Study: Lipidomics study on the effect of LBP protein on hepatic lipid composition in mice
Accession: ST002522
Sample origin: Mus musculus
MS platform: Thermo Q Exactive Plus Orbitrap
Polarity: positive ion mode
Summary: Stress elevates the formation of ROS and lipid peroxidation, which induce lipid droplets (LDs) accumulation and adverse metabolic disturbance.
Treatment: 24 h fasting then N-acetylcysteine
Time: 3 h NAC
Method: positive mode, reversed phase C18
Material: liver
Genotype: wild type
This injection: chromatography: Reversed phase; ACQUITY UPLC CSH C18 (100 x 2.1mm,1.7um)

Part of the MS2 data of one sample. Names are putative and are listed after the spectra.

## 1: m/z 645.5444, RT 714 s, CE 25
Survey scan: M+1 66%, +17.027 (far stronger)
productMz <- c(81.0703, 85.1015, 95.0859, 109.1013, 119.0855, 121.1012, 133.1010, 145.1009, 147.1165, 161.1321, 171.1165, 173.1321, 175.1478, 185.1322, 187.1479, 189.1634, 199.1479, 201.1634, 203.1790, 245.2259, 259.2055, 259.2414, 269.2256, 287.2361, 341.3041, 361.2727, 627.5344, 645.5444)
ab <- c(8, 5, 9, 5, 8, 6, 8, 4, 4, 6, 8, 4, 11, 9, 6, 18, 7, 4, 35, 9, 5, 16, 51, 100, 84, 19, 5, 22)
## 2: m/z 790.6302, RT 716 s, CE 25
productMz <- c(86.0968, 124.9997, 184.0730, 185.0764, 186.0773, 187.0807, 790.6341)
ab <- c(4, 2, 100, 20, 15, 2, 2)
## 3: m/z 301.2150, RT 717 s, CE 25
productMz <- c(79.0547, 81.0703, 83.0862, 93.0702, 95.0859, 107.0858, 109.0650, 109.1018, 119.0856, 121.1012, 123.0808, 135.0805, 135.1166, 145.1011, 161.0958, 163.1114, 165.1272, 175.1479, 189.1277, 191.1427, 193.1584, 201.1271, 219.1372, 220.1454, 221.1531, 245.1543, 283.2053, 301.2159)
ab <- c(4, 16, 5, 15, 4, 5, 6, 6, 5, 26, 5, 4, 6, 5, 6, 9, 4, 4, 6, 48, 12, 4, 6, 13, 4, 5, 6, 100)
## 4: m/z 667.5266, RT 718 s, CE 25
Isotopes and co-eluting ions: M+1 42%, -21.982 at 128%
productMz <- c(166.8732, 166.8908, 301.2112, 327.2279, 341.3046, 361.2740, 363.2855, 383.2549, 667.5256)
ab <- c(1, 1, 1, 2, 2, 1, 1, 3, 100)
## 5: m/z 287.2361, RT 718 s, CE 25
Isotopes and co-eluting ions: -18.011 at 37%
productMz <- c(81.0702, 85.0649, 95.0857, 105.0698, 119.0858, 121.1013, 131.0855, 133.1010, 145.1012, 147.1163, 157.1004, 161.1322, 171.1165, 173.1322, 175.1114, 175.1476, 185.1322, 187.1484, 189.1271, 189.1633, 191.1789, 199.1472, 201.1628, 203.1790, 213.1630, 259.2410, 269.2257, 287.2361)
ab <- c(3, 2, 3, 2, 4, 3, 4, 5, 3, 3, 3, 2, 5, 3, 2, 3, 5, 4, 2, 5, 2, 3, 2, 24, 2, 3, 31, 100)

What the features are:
1 (645.5444): Likely formula C41H72O5 ([M+H]+, ion C41H73O5+). Class: Glycerolipids.
Peak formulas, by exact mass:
- 81.0703 C6H9+
- 85.1015 C6H13+
- 95.0859 C7H11+
- 109.1013 C8H13+
- 119.0855 C9H11+
- 121.1012 C9H13+
- 133.1010 C10H13+
- 145.1009 C11H13+
- 147.1165 C11H15+
- 161.1321 C12H17+
- 171.1165 C13H15+
- 173.1321 C13H17+
- 175.1478 C13H19+
- 185.1322 C14H17+
- 187.1479 C14H19+
- 189.1634 C14H21+
- 199.1479 C15H19+
- 201.1634 C15H21+
- 203.1790 C15H23+
- 245.2259 C18H29+
- 259.2055 C18H27O+
- 259.2414 C19H31+
- 269.2256 C20H29+
- 287.2361 C20H31O+
- 341.3041 C21H41O3+
- 361.2727 C23H37O3+
- 627.5344 C41H71O4+ loss of H2O
- 645.5444 C41H73O5+ (precursor)
2 (790.6302): Composition C44H89NO8P+; not identified further. Class: Glycerophospholipids.
Peak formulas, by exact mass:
- 86.0968 C5H12N+
- 184.0730 C5H15NO4P+
- 186.0773 C8H12NO4+
- 790.6341 C44H89NO8P+ (precursor)
3 (301.2150): Composition C20H29O2+; not identified further.
Peak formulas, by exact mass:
- 79.0547 C6H7+
- 81.0703 C6H9+
- 83.0862 C6H11+
- 93.0702 C7H9+
- 95.0859 C7H11+
- 107.0858 C8H11+
- 109.0650 C7H9O+
- 109.1018 C8H13+
- 119.0856 C9H11+
- 121.1012 C9H13+
- 123.0808 C8H11O+
- 135.0805 C9H11O+
- 135.1166 C10H15+
- 145.1011 C11H13+
- 161.0958 C11H13O+
- 163.1114 C11H15O+
- 165.1272 C11H17O+
- 175.1479 C13H19+
- 189.1277 C13H17O+
- 191.1427 C13H19O+
- 193.1584 C13H21O+
- 201.1271 C14H17O+
- 220.1454 C14H20O2+•
- 221.1531 C14H21O2+ loss of C6H8
- 245.1543 C16H21O2+ loss of C4H8
- 283.2053 C20H27O+ loss of H2O
- 301.2159 C20H29O2+ (precursor)
4 (667.5266): Best ion formula, uncertain: C41H72NaO5+.
Peak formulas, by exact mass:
- 341.3046 C21H41O3+
- 361.2740 C23H37O3+
- 383.2549 C23H36NaO3+
- 667.5256 C41H72NaO5+ (precursor)
5 (287.2361): Composition C20H31O+; not identified further.
Peak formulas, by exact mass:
- 81.0702 C6H9+
- 85.0649 C5H9O+
- 95.0857 C7H11+
- 105.0698 C8H9+
- 119.0858 C9H11+
- 121.1013 C9H13+
- 131.0855 C10H11+
- 133.1010 C10H13+
- 145.1012 C11H13+
- 147.1163 C11H15+
- 161.1322 C12H17+
- 171.1165 C13H15+
- 173.1322 C13H17+
- 175.1114 C12H15O+
- 175.1476 C13H19+
- 185.1322 C14H17+
- 187.1484 C14H19+
- 189.1271 C13H17O+ loss of C7H14
- 189.1633 C14H21+ loss of C6H10O
- 191.1789 C14H23+ loss of C6H8O
- 203.1790 C15H23+ loss of C5H8O
- 269.2257 C20H29+ loss of H2O
- 287.2361 C20H31O+ (precursor)
